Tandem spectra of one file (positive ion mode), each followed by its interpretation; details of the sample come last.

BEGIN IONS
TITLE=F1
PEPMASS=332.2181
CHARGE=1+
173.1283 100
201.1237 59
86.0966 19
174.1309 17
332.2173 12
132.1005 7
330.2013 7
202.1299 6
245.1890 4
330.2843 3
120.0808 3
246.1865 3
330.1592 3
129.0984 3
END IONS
Likely formula C15H29N3O5 ([M+H]+, ion C15H30N3O5+). Likely class: Carboxylic acids and derivatives. RT 147 s.
Peak assignments: 332.2173 C15H30N3O5+ precursor; 201.1237 C9H17N2O3+ (C6H13NO2 lost); 173.1283 C8H17N2O2+ (C7H13NO3 lost); 132.1005 C6H14NO2+; 86.0966 C5H12N+
Candidates for C15H29N3O5 [M+H]+, with the chance of each: Ser-Leu-Leu, CC(C)CC(NC(=O)C(CC(C)C)NC(=O)C(N)CO)C(=O)O, p=0.23; Ser-Leu-Ile, CCC(C)C(NC(=O)C(CC(C)C)NC(=O)C(N)CO)C(=O)O, p=0.09; Ser-Ile-Leu, CCC(C)C(NC(=O)C(N)CO)C(=O)NC(CC(C)C)C(=O)O, p=0.07; Ser-Ile-Ile, CCC(C)C(NC(=O)C(NC(=O)C(N)CO)C(C)CC)C(=O)O, p=0.05; none of these, p=0.56

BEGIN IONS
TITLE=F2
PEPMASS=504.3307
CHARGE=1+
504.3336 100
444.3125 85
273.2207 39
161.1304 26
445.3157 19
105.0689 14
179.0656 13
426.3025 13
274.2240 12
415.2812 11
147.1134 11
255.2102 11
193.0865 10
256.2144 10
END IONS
Likely formula C29H45NO6 ([M+H]+, ion C29H46NO6+). Likely class: Steroids and steroid derivatives. RT 191 s.
Peak assignments: 504.3336 C29H46NO6+ precursor; 444.3125 C27H42NO4+ (C2H4O2 lost); 415.2812 C26H39O4+ (C3H7NO2 lost); 273.2207 C19H29O+; 255.2102 C19H27+; 193.0865 C11H13O3+; 105.0689 C8H9+
Candidates for C29H45NO6 [M+H]+, with the chance of each: CC(=O)OC1CC(C(=O)O)CNC12OC1CC3C4CCC5CC(O)CCC5(C)C4CCC3(C)C1C2C (in silico), p=0.11; none of these, p=0.89

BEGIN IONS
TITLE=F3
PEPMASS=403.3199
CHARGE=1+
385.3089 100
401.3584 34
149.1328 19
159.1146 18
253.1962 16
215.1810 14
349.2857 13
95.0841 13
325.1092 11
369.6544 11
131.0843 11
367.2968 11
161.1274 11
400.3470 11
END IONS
The ion is C26H43O3+. RT 203 s.
Peak assignments: 385.3089 C26H41O2+ (H2O lost); 367.2968 C26H39O+ (2 H2O lost); 349.2857 C26H37+ (3 H2O lost); 149.1328 C11H17+; 131.0843 C10H11+; 95.0841 C7H11+
Candidates, with the chance of each: CC(CCCC(C)(C)O)C1CCC2C(=CC=C3CC(O)CCC3=O)CCCC21C as [M+H]+, p=0.08; CC(CCCC(C)(C)O)C1CCC2C(C=CC3=CC(O)CC(O)C3)=CCCC21C as [M+H]+, p=0.07; CC(CC(C)C1CCC2C3C(O)C(C)C4CC(O)CCC4(C)C3CCC12C)C(=O)O as [M+H-H2O]+, p=0.03; none of these, p=0.82

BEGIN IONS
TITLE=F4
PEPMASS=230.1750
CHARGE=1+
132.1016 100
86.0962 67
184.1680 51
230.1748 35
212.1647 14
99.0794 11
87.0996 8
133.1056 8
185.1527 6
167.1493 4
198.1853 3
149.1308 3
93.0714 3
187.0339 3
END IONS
Likely formula C12H23NO3 ([M+H]+, ion C12H24NO3+). Likely class: Carboxylic acids and derivatives. RT 190 s.
Peak assignments: 230.1748 C12H24NO3+ precursor; 212.1647 C12H22NO2+ (H2O lost); 185.1527 C11H21O2+ (CH3NO lost); 184.1680 C11H22NO+ (CH2O2 lost); 132.1016 C6H14NO2+ (C6H10O lost); 99.0794 C6H11O+ (C6H13NO2 lost); 86.0962 C5H12N+ (C7H12O3 lost)

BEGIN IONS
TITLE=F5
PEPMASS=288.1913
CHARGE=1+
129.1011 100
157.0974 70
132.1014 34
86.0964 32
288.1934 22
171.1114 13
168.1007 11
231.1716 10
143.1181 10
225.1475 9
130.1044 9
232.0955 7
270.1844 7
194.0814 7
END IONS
Likely formula C13H25N3O4 ([M+H]+, ion C13H26N3O4+). RT 132 s.
Peak assignments: 288.1934 C13H26N3O4+ precursor; 171.1114 C8H15N2O2+ (C5H11NO2 lost); 168.1007 C9H14NO2+ (C4H12N2O2 lost); 157.0974 C7H13N2O2+ (C6H13NO2 lost); 143.1181 C7H15N2O+ (C6H11NO3 lost); 132.1014 C6H14NO2+ (C7H12N2O2 lost); 129.1011 C6H13N2O+ (C7H13NO3 lost); 86.0964 C5H12N+
Candidates for C13H25N3O4 [M+H]+, with the chance of each: Gly-Val-Leu, CC(C)CC(NC(=O)C(NC(=O)CN)C(C)C)C(=O)O, p=0.16; Gly-Leu-Val, CC(C)CC(NC(=O)CN)C(=O)NC(C(=O)O)C(C)C, p=0.11; Gly-Val-Ile, CCC(C)C(NC(=O)C(NC(=O)CN)C(C)C)C(=O)O, p=0.09; Gly-Ile-Val, CCC(C)C(NC(=O)CN)C(=O)NC(C(=O)O)C(C)C, p=0.07; none of these, p=0.57

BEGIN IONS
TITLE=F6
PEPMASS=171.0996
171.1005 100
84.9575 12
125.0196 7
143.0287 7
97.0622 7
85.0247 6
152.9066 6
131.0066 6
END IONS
Unknown. RT 109 s.

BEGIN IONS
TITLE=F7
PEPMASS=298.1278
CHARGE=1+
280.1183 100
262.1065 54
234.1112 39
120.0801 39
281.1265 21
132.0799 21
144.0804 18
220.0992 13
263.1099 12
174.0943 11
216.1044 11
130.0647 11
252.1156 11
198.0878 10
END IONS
Likely formula C14H19NO6 ([M+H]+, ion C14H20NO6+). RT 32 s.
Peak assignments: 281.1265 C14H19NO5+•; 280.1183 C14H18NO5+ (H2O lost); 262.1065 C14H16NO4+ (2 H2O lost); 234.1112 C13H16NO3+ (CH2O2 + H2O lost); 198.0878 C10H14O4+•; 144.0804 C10H10N+ (C4H10O6 lost); 132.0799 C9H10N+ (C5H10O6 lost); 130.0647 C9H8N+ (C5H12O6 lost); 120.0801 C8H10N+ (C6H10O6 lost)
Candidates for C14H19NO6 [M+H]+, with the chance of each: O=C(O)C(Cc1ccccc1)NCC1(O)OCC(O)C1O, p=0.24; O=C(O)C(Cc1ccccc1)NCC(=O)C(O)C(O)CO, p=0.19; none of these, p=0.57

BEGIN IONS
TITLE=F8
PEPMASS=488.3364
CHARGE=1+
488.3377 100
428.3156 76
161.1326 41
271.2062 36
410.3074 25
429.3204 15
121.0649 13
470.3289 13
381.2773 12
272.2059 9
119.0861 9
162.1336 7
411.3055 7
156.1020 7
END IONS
Likely formula C29H45NO5 ([M+H]+, ion C29H46NO5+). Likely class: Steroids and steroid derivatives. RT 194 s.
Peak assignments: 488.3377 C29H46NO5+ precursor; 428.3156 C27H42NO3+ (C2H4O2 lost); 381.2773 C26H37O2+ (C3H9NO3 lost); 271.2062 C19H27O+; 161.1326 C12H17+; 156.1020 C8H14NO2+; 121.0649 C8H9O+; 119.0861 C9H11+

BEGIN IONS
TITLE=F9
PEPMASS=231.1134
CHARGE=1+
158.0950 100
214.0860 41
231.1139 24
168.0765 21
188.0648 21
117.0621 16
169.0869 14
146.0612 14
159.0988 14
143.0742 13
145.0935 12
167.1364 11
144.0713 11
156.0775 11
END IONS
Likely formula C13H14N2O2 ([M+H]+, ion C13H15N2O2+). RT 132 s.
Peak assignments: 231.1139 C13H15N2O2+ precursor; 214.0860 C13H12NO2+ (NH3 lost); 169.0869 C12H11N+•; 158.0950 C11H12N+ (C2H3NO2 lost)
Candidates for C13H14N2O2 [M+H]+, with the chance of each: Tetrahydroharman-3-carboxylic acid, CC1NC(C(=O)O)Cc2c1[nH]c1ccccc21, p=0.23; none of these, p=0.77

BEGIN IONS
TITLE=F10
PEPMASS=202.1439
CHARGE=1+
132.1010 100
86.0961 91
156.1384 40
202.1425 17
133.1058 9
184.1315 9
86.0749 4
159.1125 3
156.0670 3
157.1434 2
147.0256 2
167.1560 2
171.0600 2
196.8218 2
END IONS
The ion is C10H20NO3+. Likely class: Carboxylic acids and derivatives. RT 164 s.
Peak assignments: 202.1425 C10H20NO3+ precursor; 184.1315 C10H18NO2+ (H2O lost); 156.1384 C9H18NO+ (CH2O2 lost); 132.1010 C6H14NO2+ (C4H6O lost); 86.0961 C5H12N+ (C5H8O3 lost)

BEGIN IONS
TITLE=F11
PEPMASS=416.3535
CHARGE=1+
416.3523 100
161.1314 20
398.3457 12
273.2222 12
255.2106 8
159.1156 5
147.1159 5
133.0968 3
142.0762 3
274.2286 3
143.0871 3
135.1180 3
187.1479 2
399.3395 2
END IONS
The ion is C27H46NO2+. Likely class: Steroids and steroid derivatives. RT 201 s.
Peak assignments: 416.3523 C27H46NO2+ precursor; 274.2286 C19H30O+•; 273.2222 C19H29O+ (C8H17NO lost); 255.2106 C19H27+ (C8H19NO2 lost); 187.1479 C14H19+; 161.1314 C12H17+; 159.1156 C12H15+; 147.1159 C11H15+; 142.0762 C11H10+•

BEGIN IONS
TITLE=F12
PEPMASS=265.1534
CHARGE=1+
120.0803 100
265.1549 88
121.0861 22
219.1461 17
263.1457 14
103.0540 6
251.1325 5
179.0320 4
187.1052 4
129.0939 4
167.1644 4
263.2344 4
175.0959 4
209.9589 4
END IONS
Likely formula C14H20N2O3 ([M+H]+, ion C14H21N2O3+). Likely class: Carboxylic acids and derivatives. RT 90 s.
Peak assignments: 265.1549 C14H21N2O3+ precursor; 120.0803 C8H10N+ (C6H11NO3 lost); 103.0540 C8H7+ (C6H14N2O3 lost)
Candidates for C14H20N2O3 [M+H]+, with the chance of each: Phenylalanylvaline, CC(C)C(NC(=O)C(N)Cc1ccccc1)C(=O)O, p=0.34; none of these, p=0.66

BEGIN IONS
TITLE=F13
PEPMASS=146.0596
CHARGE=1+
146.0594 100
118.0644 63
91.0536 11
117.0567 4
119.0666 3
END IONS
The ion is C9H8NO+. RT 155 s.
Peak assignments: 146.0594 C9H8NO+ precursor; 118.0644 C8H8N+ (CO lost); 91.0536 C7H7+ (C2HNO lost)

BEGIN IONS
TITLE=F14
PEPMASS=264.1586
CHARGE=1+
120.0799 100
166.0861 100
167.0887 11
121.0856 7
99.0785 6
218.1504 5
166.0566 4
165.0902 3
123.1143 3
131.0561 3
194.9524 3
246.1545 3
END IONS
[M+H]+ of Phe-C6:0 (C15H21NO3); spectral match. C(CCC)CC(=O)NC(Cc1ccccc1)C(=O)O. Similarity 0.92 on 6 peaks. RT 194 s.
Peak assignments: 166.0861 C9H12NO2+ (piece *NC(Cc1ccccc1)C(=O)O); 120.0799 C8H10N+ phenylalanine immonium

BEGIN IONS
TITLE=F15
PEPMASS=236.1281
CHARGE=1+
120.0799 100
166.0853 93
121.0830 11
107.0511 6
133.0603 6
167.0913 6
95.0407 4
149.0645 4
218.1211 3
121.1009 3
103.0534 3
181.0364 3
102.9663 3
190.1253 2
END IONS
Neutral formula C13H17NO3 ([M+H]+); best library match Phe-C4:0, SMILES C(C)CC(=O)NC(Cc1ccccc1)C(=O)O. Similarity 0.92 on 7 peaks. RT 170 s.
Peak assignments: 166.0853 C9H12NO2+ (piece *NC(Cc1ccccc1)C(=O)O); 120.0799 C8H10N+ phenylalanine immonium; 103.0534 C8H7+ (C5H11NO3 lost)

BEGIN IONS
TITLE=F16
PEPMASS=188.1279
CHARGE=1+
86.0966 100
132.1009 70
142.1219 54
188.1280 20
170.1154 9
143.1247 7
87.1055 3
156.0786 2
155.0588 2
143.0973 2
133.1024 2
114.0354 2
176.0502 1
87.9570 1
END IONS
Likely formula C9H17NO3 ([M+H]+, ion C9H18NO3+). RT 154 s.
Peak assignments: 188.1280 C9H18NO3+ precursor; 142.1219 C8H16NO+ (CH2O2 lost); 132.1009 C6H14NO2+ (C3H4O lost); 86.0966 C5H12N+ (C4H6O3 lost)
Candidates for C9H17NO3 [M+H]+, with the chance of each: 4-methyl-2-(propanoylamino)pentanoic acid, CCC(=O)NC(CC(C)C)C(=O)O, p=0.21; none of these, p=0.79

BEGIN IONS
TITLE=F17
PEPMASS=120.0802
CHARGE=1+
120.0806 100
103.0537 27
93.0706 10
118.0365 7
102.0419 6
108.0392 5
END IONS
The ion is C8H10N+. RT 33 s.
Peak assignments: 120.0806 C8H10N+ precursor; 103.0537 C8H7+ (NH3 lost); 93.0706 C7H9+ (HCN lost)

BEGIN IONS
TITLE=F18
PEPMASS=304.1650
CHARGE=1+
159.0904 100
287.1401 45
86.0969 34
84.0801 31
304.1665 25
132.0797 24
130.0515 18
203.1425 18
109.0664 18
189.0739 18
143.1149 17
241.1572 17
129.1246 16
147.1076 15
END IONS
Likely formula C16H21N3O3 ([M+H]+, ion C16H22N3O3+). RT 138 s.
Peak assignments: 304.1665 C16H22N3O3+ precursor; 287.1401 C16H19N2O3+ (NH3 lost); 241.1572 C15H19N3+•; 203.1425 C14H19O+ (C2H3N3O2 lost); 159.0904 C10H11N2+ (C6H11NO3 lost); 132.0797 C9H10N+ (C7H12N2O3 lost); 130.0515 C8H6N2+•; 86.0969 C5H12N+; 84.0801 C5H10N+
Candidates for C16H21N3O3 [M+H]+, with the chance of each: tryptophylvaline, CC(C)C(NC(=O)C(N)Cc1c[nH]c2ccccc12)C(=O)O, p=0.39; CC(C)(C)OC(=O)NC(Cc1c[nH]c2ccccc12)C(N)=O, p=0.07; Val-trp, CC(C)C(N)C(=O)NC(Cc1c[nH]c2ccccc12)C(=O)O, p=0.05; COC(=O)C(C)(C)NC(=O)C(N)Cc1c[nH]c2ccccc12 (in silico), p=0.03; none of these, p=0.46

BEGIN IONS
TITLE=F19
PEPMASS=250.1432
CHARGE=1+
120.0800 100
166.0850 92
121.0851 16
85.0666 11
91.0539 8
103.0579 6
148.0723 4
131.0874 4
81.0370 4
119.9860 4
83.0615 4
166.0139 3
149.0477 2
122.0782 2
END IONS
Tentative: 2-pentanamido-3-phenylpropanoic acid (C14H19NO3, [M+H]+), c1ccccc1CC(NC(=O)CCCC)C(=O)O, or a close isomer. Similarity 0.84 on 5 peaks. RT 182 s.
Peak assignments: 166.0850 C9H12NO2+ (C5H8O lost); 120.0800 C8H10N+ (C6H10O3 lost); 91.0539 C7H7+ (C7H13NO3 lost)

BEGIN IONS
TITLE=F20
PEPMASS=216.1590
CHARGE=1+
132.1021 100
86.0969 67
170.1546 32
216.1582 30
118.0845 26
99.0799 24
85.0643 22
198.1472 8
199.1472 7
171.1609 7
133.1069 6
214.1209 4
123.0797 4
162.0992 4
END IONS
Likely formula C11H21NO3 ([M+H]+, ion C11H22NO3+). Likely class: Carboxylic acids and derivatives. RT 178 s.
Peak assignments: 216.1582 C11H22NO3+ precursor; 198.1472 C11H20NO2+ (H2O lost); 170.1546 C10H20NO+ (CH2O2 lost); 132.1021 C6H14NO2+ (C5H8O lost); 99.0799 C6H11O+ (C5H11NO2 lost); 86.0969 C5H12N+ (C6H10O3 lost); 85.0643 C5H9O+ (C6H13NO2 lost)

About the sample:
Organism or sample type: Homo sapiens
Instrument: maXis
Clinical group: healthy
Method: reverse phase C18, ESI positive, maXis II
Extract: methanol-water (1:1)
Material: feces
Dataset: twin study
Keywords: fecal, NAFLD, twins
